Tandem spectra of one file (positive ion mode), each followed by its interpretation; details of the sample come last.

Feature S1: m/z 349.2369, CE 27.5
  55.055 (120) = C4H7+
  57.034 (90) = C3H5O+
  67.055 (242) = C5H7+
  69.071 (109) = C5H9+
  79.055 (382) = C6H7+
  81.070 (1000) = C6H9+
  91.055 (233) = C7H7+
  93.070 (209) = C7H9+
  95.049 (86) = C6H7O+
  95.086 (179) = C7H11+
  105.070 (246) = C8H9+
  107.086 (153) = C8H11+
  109.065 (435) = C7H9O+
  119.086 (196) = C9H11+
  121.101 (95) = C9H13+
  131.086 (110) = C10H11+
  133.101 (163) = C10H13+
  145.101 (117) = C11H13+
  147.117 (121) = C11H15+
  149.132 (87) = C11H17+
  275.200 (474) = C18H27O2+ (C3H6O2 lost)
  349.237 (222) = C21H33O4+ precursor
Interpretation: The ion is C21H33O4+. (p = 1.00).
Structure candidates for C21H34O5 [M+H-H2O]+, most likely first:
  CCC=CCC1C(=O)C=CC1CCCCCCCC(=O)OCC(O)CO: 0.38
  none of these: 0.62

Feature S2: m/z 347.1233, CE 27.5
  67.055 (64) = C5H7+
  92.050 (154) = C6H6N+
  120.045 (82) = C7H6NO+
  138.055 (140) = C7H8NO2+
  164.071 (104) = C9H10NO2+
  166.050 (108) = C8H8NO3+
  182.081 (99) = C9H12NO3+
  198.092 (98) = C13H12NO+
  213.102 (88) = C13H13N2O+
  226.087 (190) = C14H12NO2+
  227.081 (62) = C13H11N2O2+
  240.102 (57) = C15H14NO2+
  241.097 (281) = C14H13N2O2+
  255.113 (68) = C15H15N2O2+ (C2H4O4 lost)
  268.097 (81) = C16H14NO3+ (CH5NO3 lost)
  269.092 (76) = C15H13N2O3+ (C2H6O3 lost)
  283.107 (68) = C16H15N2O3+ (CH2O2 + H2O lost)
  287.103 (182) = C15H15N2O4+ (C2H4O2 lost)
  301.118 (174) = C16H17N2O4+ (CH2O2 lost)
  311.102 (58)
  319.128 (64)
  347.123 (1000) = C17H19N2O6+ precursor
Interpretation: Ion C17H19N2O6+, likely [M+H]+ of C17H18N2O6; structure open. (p = 0.80).

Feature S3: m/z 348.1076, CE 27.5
  81.070 (130) = C6H9+
  84.045 (123) = C4H6NO+
  95.013 (103) = C5H3O2+
  117.057 (88)
  118.065 (576) = C8H8N+
  129.070 (120) = C10H9+
  130.065 (569) = C9H8N+
  136.062 (130)
  143.073 (78)
  144.081 (1000) = C10H10N+
  154.065 (317) = C11H8N+
  155.073 (251) = C11H9N+•
  156.081 (332) = C11H10N+
  158.060 (204) = C10H8NO+
  160.076 (117) = C10H10NO+
  168.081 (81) = C12H10N+
  172.076 (630) = C11H10NO+
  184.076 (247) = C12H10NO+
  186.055 (142) = C11H8NO2+
  190.086 (129) = C11H12NO2+
  202.089 (138)
  330.096 (105)
Interpretation: The ion is C17H18NO7+. (p = 0.99).

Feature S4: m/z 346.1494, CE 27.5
  57.034 (72) = C3H5O+
  60.045 (397)
  61.029 (129) = C2H5O2+
  69.034 (178) = C4H5O+
  70.066 (72)
  72.081 (71)
  79.055 (71) = C6H7+
  81.034 (83) = C5H5O+
  84.045 (101)
  85.029 (1000) = C4H5O2+
  86.097 (172)
  91.055 (110) = C7H7+
  97.029 (273) = C5H5O2+
  103.055 (99) = C8H7+
  109.029 (86) = C6H5O2+
  118.065 (117)
  120.081 (70)
  121.065 (760) = C8H9O+
  127.039 (229) = C6H7O3+
  145.049 (356) = C6H9O4+
  167.070 (71) = C9H11O3+
  328.247 (74)
Interpretation: The ion is C15H24NO8+. (p = 1.00).

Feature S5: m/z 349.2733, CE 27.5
  55.055 (34)
  57.071 (44) = C4H9+
  81.070 (70) = C6H9+
  95.086 (47) = C7H11+
  109.065 (169) = C7H9O+
  123.081 (246) = C8H11O+
  135.080 (34)
  179.143 (1000) = C12H19O+
  349.274 (848) = C22H37O3+ precursor
Interpretation: The ion is C22H37O3+. Likely class: Fatty Acyls. (p = 1.00).

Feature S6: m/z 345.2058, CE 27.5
  83.013 (49) = C4H3O2+
  91.055 (37)
  93.070 (90) = C7H9+
  107.086 (126) = C8H11+
  109.101 (35)
  121.065 (45) = C8H9O+
  135.080 (61) = C9H11O+
  135.117 (142) = C10H15+
  149.096 (41) = C10H13O+
  159.081 (55) = C11H11O+
  162.067 (70)
  163.075 (88) = C10H11O2+
  177.091 (165) = C11H13O2+
  187.075 (48) = C12H11O2+
  205.086 (706) = C12H13O3+
  211.097 (42) = C11H15O4+
  223.096 (1000) = C12H15O4+
  224.100 (33)
  345.206 (165) = C21H29O4+ precursor
Interpretation: Ion C21H29O4+, likely [M+H]+ of C21H28O4; structure open. (p = 0.80).
Structure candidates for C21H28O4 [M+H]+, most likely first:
  CCCC(=O)c1c(O)cc(OC)c2c1OC1(C=CC(CCC)CC1)C2: 0.08
  COc1cc(O)c(C(=O)C(C)C)c2c1C1C(O2)C(C)=CCC1C(C)C: 0.07
  COc1cc(O)c(C(=O)C(C)C)c2c1C1CC(C(C)C)C=CC1(C)O2: 0.05
  CCCC(=O)c1c(O)cc(OC)c2c1OC1(C=CC(C(C)C)CC1)C2: 0.03
  none of these: 0.77

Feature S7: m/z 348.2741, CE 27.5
  56.050 (39)
  60.045 (1000) = C2H6NO+
  67.055 (106) = C5H7+
  69.070 (31)
  79.055 (77) = C6H7+
  81.070 (113) = C6H9+
  91.055 (55) = C7H7+
  93.070 (72) = C7H9+
  95.086 (101) = C7H11+
  105.070 (34)
  107.086 (51) = C8H11+
  109.101 (40) = C8H13+
  121.101 (40) = C9H13+
  135.117 (33)
  276.231 (43)
  294.242 (67) = C18H32NO2+ (3 H2O lost)
  312.253 (109) = C18H34NO3+ (2 H2O lost)
  330.263 (289)
  348.274 (558) = C18H38NO5+ precursor
Interpretation: Ion C18H38NO5+, likely [M+H]+ of C18H37NO5; structure open. (p = 0.99).

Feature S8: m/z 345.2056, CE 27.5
  83.013 (37)
  93.070 (58) = C7H9+
  107.086 (58) = C8H11+
  123.117 (124) = C9H15+
  135.081 (41) = C9H11O+
  135.117 (91) = C10H15+
  149.096 (31)
  159.080 (41) = C11H11O+
  162.068 (42)
  163.075 (76) = C10H11O2+
  177.091 (120) = C11H13O2+
  187.075 (38)
  205.086 (597) = C12H13O3+
  211.096 (31)
  223.096 (1000) = C12H15O4+
  237.112 (36)
  261.113 (31)
  289.143 (40) = C17H21O4+ (C4H8 lost)
  327.195 (40)
  345.205 (284) = C21H29O4+ precursor
Interpretation: The ion is C21H29O4+. (p = 1.00).

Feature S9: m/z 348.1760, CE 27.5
  56.050 (95) = C3H6N+
  70.066 (80) = C4H8N+
  72.081 (157) = C4H10N+
  74.061 (491) = C3H8NO+
  84.045 (406) = C4H6NO+
  86.097 (575) = C5H12N+
  88.040 (237) = C3H6NO2+
  100.076 (117) = C5H10NO+
  126.055 (429) = C6H8NO2+
  129.066 (127) = C5H9N2O2+
  132.102 (200) = C6H14NO2+
  136.062 (83) = C4H10NO4+
  144.065 (1000) = C6H10NO3+
  159.113 (185) = C7H15N2O2+
  162.076 (147) = C6H12NO4+
  171.076 (138) = C7H11N2O3+
  189.087 (832) = C7H13N2O4+
  199.071 (79) = C8H11N2O4+
  217.082 (549) = C8H13N2O5+
  233.150 (84) = C10H21N2O4+
  284.160 (97) = C13H22N3O4+ (CH2O2 + H2O lost)
  330.167 (99) = C14H24N3O6+ (H2O lost)
Interpretation: Ion C14H26N3O7+, likely [M+H]+ of C14H25N3O7; structure open. (p = 0.98).
Structure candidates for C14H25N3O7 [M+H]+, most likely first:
  Asp-Thr-Leu, CC(C)CC(NC(=O)C(NC(=O)C(N)CC(=O)O)C(C)O)C(=O)O: 0.10
  Asp-Thr-Ile, CCC(C)C(NC(=O)C(NC(=O)C(N)CC(=O)O)C(C)O)C(=O)O: 0.08
  none of these: 0.82

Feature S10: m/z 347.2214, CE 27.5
  83.013 (48) = C4H3O2+
  121.065 (35)
  131.086 (37)
  135.081 (51) = C9H11O+
  149.096 (60) = C10H13O+
  153.055 (31)
  159.080 (56) = C11H11O+
  162.068 (80)
  163.075 (100) = C10H11O2+
  177.091 (159) = C11H13O2+
  187.075 (43) = C12H11O2+
  205.086 (675) = C12H13O3+
  223.096 (1000) = C12H15O4+
  347.220 (38) = C21H31O4+ precursor
Interpretation: Ion C21H31O4+, likely [M+H]+ of C21H30O4; structure open. (p = 0.94).

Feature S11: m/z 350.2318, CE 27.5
  55.055 (151) = C4H7+
  58.066 (171) = C3H8N+
  67.055 (428) = C5H7+
  68.050 (153) = C4H6N+
  69.071 (222) = C5H9+
  79.055 (306) = C6H7+
  81.071 (487) = C6H9+
  84.081 (177) = C5H10N+
  86.097 (158) = C5H12N+
  91.055 (269) = C7H7+
  93.070 (305) = C7H9+
  95.086 (228) = C7H11+
  96.081 (1000) = C6H10N+
  105.070 (223) = C8H9+
  107.086 (161) = C8H11+
  112.076 (400) = C6H10NO+
  117.070 (164) = C9H9+
  119.086 (171) = C9H11+
  128.107 (247) = C7H14NO+
  133.101 (161) = C10H13+
  138.091 (184) = C8H12NO+
  350.235 (687) = C20H32NO4+ precursor
Interpretation: The ion is C20H32NO4+. (p = 1.00).

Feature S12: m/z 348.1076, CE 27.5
  81.071 (83) = C6H9+
  95.013 (98) = C5H3O2+
  117.058 (88)
  117.070 (57) = C9H9+
  118.065 (584) = C8H8N+
  129.070 (125) = C10H9+
  130.065 (579) = C9H8N+
  132.081 (77) = C9H10N+
  143.073 (102) = C10H9N+•
  144.081 (1000) = C10H10N+
  154.065 (320) = C11H8N+
  155.073 (269) = C11H9N+•
  156.081 (291) = C11H10N+
  158.060 (249) = C10H8NO+
  160.076 (153) = C10H10NO+
  168.081 (76) = C12H10N+
  172.076 (749) = C11H10NO+
  184.076 (219) = C12H10NO+
  186.055 (170) = C11H8NO2+
  190.086 (177) = C11H12NO2+
  202.089 (56)
  330.097 (123) = C17H16NO6+ (H2O lost)
Interpretation: The ion is C17H18NO7+. (p = 0.99).

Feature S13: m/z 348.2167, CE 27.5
  67.055 (68) = C5H7+
  68.050 (39) = C4H6N+
  70.066 (93) = C4H8N+
  79.055 (82) = C6H7+
  81.070 (59) = C6H9+
  91.055 (134) = C7H7+
  93.070 (86) = C7H9+
  95.086 (38) = C7H11+
  100.076 (87) = C5H10NO+
  105.070 (189) = C8H9+
  107.086 (39) = C8H11+
  114.055 (48) = C5H8NO2+
  119.086 (45) = C9H11+
  128.071 (63) = C6H10NO2+
  131.086 (40) = C10H11+
  154.086 (53) = C8H12NO2+
  160.112 (41) = C11H14N+
  164.070 (175) = C9H10NO2+
  174.128 (56) = C12H16N+
  302.211 (49) = C19H28NO2+ (CH2O2 lost)
  330.206 (180) = C20H28NO3+ (H2O lost)
  348.217 (1000) = C20H30NO4+ precursor
Interpretation: Ion C20H30NO4+, likely [M+H]+ of C20H29NO4; structure open. (p = 0.84).

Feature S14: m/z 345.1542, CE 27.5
  53.039 (40) = C4H5+
  67.055 (256) = C5H7+
  69.034 (45) = C4H5O+
  81.034 (376) = C5H5O+
  81.071 (147) = C6H9+
  85.029 (36)
  93.070 (49) = C7H9+
  95.050 (41) = C6H7O+
  95.086 (97) = C7H11+
  99.044 (54) = C5H7O2+
  109.029 (336) = C6H5O2+
  109.101 (537) = C8H13+
  119.086 (48) = C9H11+
  137.096 (1000) = C9H13O+
  147.044 (36)
  148.047 (36)
  155.107 (94) = C9H15O2+
  165.091 (623) = C10H13O2+
  183.101 (70) = C10H15O3+
  201.112 (72) = C10H17O4+
  309.134 (33)
  327.144 (154) = C16H23O7+ (H2O lost)
Interpretation: The ion is C16H25O8+. (p = 0.98).

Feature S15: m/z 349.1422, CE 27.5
  56.050 (63) = C3H6N+
  57.034 (113) = C3H5O+
  58.996 (137) = C2H3S+
  70.066 (76) = C4H8N+
  76.022 (135) = C2H6NS+
  79.055 (108) = C6H7+
  81.071 (1000) = C6H9+
  84.045 (879) = C4H6NO+
  86.006 (88) = C3H4NS+
  86.991 (147) = C3H3OS+
  87.027 (531) = C4H7S+
  99.081 (105) = C6H11O+
  105.001 (156) = C3H5O2S+
  122.027 (678) = C3H8NO2S+
  130.050 (158) = C5H8NO3+
  132.011 (181) = C4H6NO2S+
  159.048 (157) = C7H11O2S+
  202.090 (907) = C9H16NO2S+
  203.074 (342) = C9H15O3S+
  220.100 (172) = C9H18NO3S+
  331.129 (157)
  349.142 (151) = C14H25N2O6S+ precursor
Interpretation: Ion C14H25N2O6S+, likely [M+H]+ of C14H24N2O6S; structure open. Likely class: Carboxylic acids and derivatives. (p = 0.91).

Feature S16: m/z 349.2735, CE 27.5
  55.055 (59) = C4H7+
  67.055 (57) = C5H7+
  69.071 (100) = C5H9+
  79.055 (48) = C6H7+
  81.070 (97) = C6H9+
  83.086 (38) = C6H11+
  91.055 (30) = C7H7+
  93.070 (60) = C7H9+
  95.086 (82) = C7H11+
  105.070 (27) = C8H9+
  107.086 (64) = C8H11+
  109.065 (115) = C7H9O+
  109.101 (38) = C8H13+
  119.086 (40) = C9H11+
  121.101 (39) = C9H13+
  123.081 (648) = C8H11O+
  135.080 (54) = C9H11O+
  137.096 (40) = C9H13O+
  179.143 (122) = C12H19O+
  293.211 (175)
  331.262 (42)
  349.273 (1000) = C22H37O3+ precursor
Interpretation: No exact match. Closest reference: FA 18:3 ethyl ester ([M+H]+ 307.2632), shifted by +42.0106 (+C2H2O). Formula C22H36O3, [M+H]+. The scaffold is a hypothesis.

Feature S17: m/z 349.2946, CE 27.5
  55.055 (36)
  57.071 (1000) = C4H9+
  59.050 (154) = C3H7O+
  67.055 (60) = C5H7+
  69.071 (52) = C5H9+
  71.086 (939) = C5H11+
  79.055 (47) = C6H7+
  81.071 (81) = C6H9+
  83.086 (46) = C6H11+
  85.102 (961) = C6H13+
  89.060 (278)
  93.070 (39)
  95.086 (44) = C7H11+
  99.117 (82) = C7H15+
  105.070 (43) = C8H9+
  107.086 (47) = C8H11+
  119.086 (43) = C9H11+
  133.086 (145)
  141.164 (37)
  151.096 (71) = C6H15O4+
  179.143 (49) = C12H19O+
  275.201 (55)
Interpretation: Ion C19H41O5+, likely [M+H]+ of C19H40O5; structure open. Likely class: Organooxygen compounds. (p = 1.00).
Structure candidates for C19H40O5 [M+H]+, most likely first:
  2-[2-[2-(2-undecoxyethoxy)ethoxy]ethoxy]ethanol, CCCCCCCCCCCOCCOCCOCCOCCO: 0.06
  CCCCCCCCCCOCC(C)OCCOCCOCCO (in silico): 0.04
  none of these: 0.90

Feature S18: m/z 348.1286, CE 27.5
  84.045 (59)
  85.029 (95) = C4H5O2+
  86.097 (71)
  97.029 (55) = C5H5O2+
  123.044 (237) = C7H7O2+
  136.062 (1000)
  151.039 (54) = C8H7O3+
  169.049 (110) = C8H9O4+
Interpretation: The ion is C14H22NO9+. Likely class: Organooxygen compounds. (p = 1.00).

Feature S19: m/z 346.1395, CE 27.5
  70.066 (74) = C4H8N+
  85.029 (55) = C4H5O2+
  110.060 (46) = C6H8NO+
  134.060 (94) = C8H8NO+
  140.071 (281) = C7H10NO2+
  142.086 (57) = C7H12NO2+
  146.060 (152) = C9H8NO+
  152.070 (74) = C8H10NO2+
  164.071 (50) = C9H10NO2+
  196.075 (76)
  198.092 (63) = C13H12NO+
  226.087 (45) = C14H12NO2+
  241.098 (107) = C14H13N2O2+
  252.090 (48) = C15H12N2O2+•
  255.112 (61) = C15H15N2O2+ (C2H5NO3 lost)
  265.097 (60) = C16H13N2O2+ (CH7NO3 lost)
  267.112 (132) = C16H15N2O2+ (CH5NO3 lost)
  283.107 (225)
  285.123 (261) = C16H17N2O3+ (CH3NO2 lost)
  311.102 (75) = C17H15N2O4+ (H2O + NH3 lost)
  329.113 (237) = C17H17N2O5+ (NH3 lost)
  346.140 (1000) = C17H20N3O5+ precursor
Interpretation: Ion formula probably C17H20N3O5+. (p = 0.59).

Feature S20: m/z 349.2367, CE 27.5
  55.055 (161) = C4H7+
  57.034 (179) = C3H5O+
  67.055 (395) = C5H7+
  69.071 (219) = C5H9+
  79.055 (321) = C6H7+
  81.070 (465) = C6H9+
  91.055 (353) = C7H7+
  93.070 (403) = C7H9+
  95.086 (267) = C7H11+
  105.070 (335) = C8H9+
  107.086 (244) = C8H11+
  109.065 (141) = C7H9O+
  119.086 (222) = C9H11+
  121.065 (145) = C8H9O+
  131.086 (241) = C10H11+
  133.101 (251) = C10H13+
  145.101 (198) = C11H13+
  147.117 (158) = C11H15+
  159.117 (144) = C12H15+
  257.190 (165) = C18H25O+ (C3H8O3 lost)
  275.200 (1000) = C18H27O2+ (C3H6O2 lost)
  349.237 (348) = C21H33O4+ precursor
Interpretation: The ion is C21H33O4+. (p = 1.00).
Structure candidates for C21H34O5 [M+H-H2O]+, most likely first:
  CCC=CCC1C(=O)C=CC1CCCCCCCC(=O)OCC(O)CO: 0.38
  none of these: 0.62

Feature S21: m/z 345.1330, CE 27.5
  91.055 (45) = C7H7+
  94.042 (34)
  122.036 (86)
  137.060 (1000) = C8H9O2+
  161.060 (35)
  175.075 (37)
  191.070 (40) = C11H11O3+
  253.086 (31)
  265.086 (34)
  267.101 (31)
  285.112 (44) = C17H17O4+ (C2H4O2 lost)
  309.113 (35)
Interpretation: Ion C19H21O6+, likely [M+H]+ of C19H20O6; structure open. (p = 0.71).

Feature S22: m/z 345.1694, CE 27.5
  60.045 (222)
  70.066 (95)
  79.055 (66) = C6H7+
  84.081 (64)
  91.055 (111) = C7H7+
  103.055 (69) = C8H7+
  105.070 (89) = C8H9+
  115.055 (62) = C9H7+
  122.037 (79)
  123.044 (93) = C7H7O2+
  131.050 (132) = C9H7O+
  133.065 (120) = C9H9O+
  137.060 (1000) = C8H9O2+
  151.039 (105) = C8H7O3+
  153.055 (181) = C8H9O3+
  161.060 (63) = C10H9O2+
  163.075 (197) = C10H11O2+
  175.075 (143) = C11H11O2+
  189.091 (107) = C12H13O2+
  191.071 (65) = C11H11O3+
  327.122 (93)
  327.237 (102)
Interpretation: Ion C20H25O5+, likely [M+H]+ of C20H24O5; structure open. (p = 0.93).

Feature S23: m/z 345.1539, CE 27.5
  67.055 (223) = C5H7+
  70.066 (163)
  72.081 (111)
  81.034 (376) = C5H5O+
  81.070 (123) = C6H9+
  84.081 (104)
  86.097 (199)
  91.055 (55) = C7H7+
  95.050 (52) = C6H7O+
  95.086 (88) = C7H11+
  99.044 (61) = C5H7O2+
  109.029 (379) = C6H5O2+
  109.101 (496) = C8H13+
  129.102 (52)
  137.060 (455) = C8H9O2+
  137.096 (1000) = C9H13O+
  147.044 (83) = C9H7O2+
  148.047 (76)
  155.106 (103) = C9H15O2+
  165.091 (618) = C10H13O2+
  201.112 (111) = C10H17O4+
  327.145 (183) = C16H23O7+ (H2O lost)
Interpretation: C16H25O8+ fits the precursor and fragments; [M+H]+ of C16H24O8. Structure not assigned.

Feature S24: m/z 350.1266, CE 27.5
  65.039 (55) = C5H5+
  69.034 (46) = C4H5O+
  70.066 (49) = C4H8N+
  84.081 (37)
  85.029 (127) = C4H5O2+
  97.029 (37)
  99.027 (76) = C5H7S+
  126.037 (31)
  152.053 (1000) = C8H10NS+
  154.068 (72) = C8H12NS+
  170.063 (313) = C8H12NOS+
  188.074 (164) = C8H14NO2S+
  332.116 (133)
  350.126 (55) = C14H24NO7S+ precursor
Interpretation: The ion is C14H24NO7S+. (p = 0.98).

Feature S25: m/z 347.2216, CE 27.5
  55.055 (163) = C4H7+
  67.055 (204) = C5H7+
  79.055 (172) = C6H7+
  81.070 (191) = C6H9+
  91.055 (279) = C7H7+
  93.070 (205) = C7H9+
  95.086 (172) = C7H11+
  105.070 (256) = C8H9+
  107.086 (149) = C8H11+
  117.070 (239) = C9H9+
  119.086 (223) = C9H11+
  129.070 (210) = C10H9+
  131.086 (197) = C10H11+
  133.101 (139) = C10H13+
  143.086 (126) = C11H11+
  145.101 (320) = C11H13+
  157.101 (1000) = C12H13+
  159.117 (158) = C12H15+
  237.164 (123) = C18H21+
  255.174 (157) = C18H23O+ (C3H8O3 lost)
  273.185 (272) = C18H25O2+ (C3H6O2 lost)
  347.222 (344) = C21H31O4+ precursor
Interpretation: The ion is C21H31O4+. (p = 1.00).

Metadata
Study organism: Passiflora edulis
Mass spectrometer: Q Exactive
Data set: Reference metabolome of Passiflora edulis, several tissues, redundant spectra removed
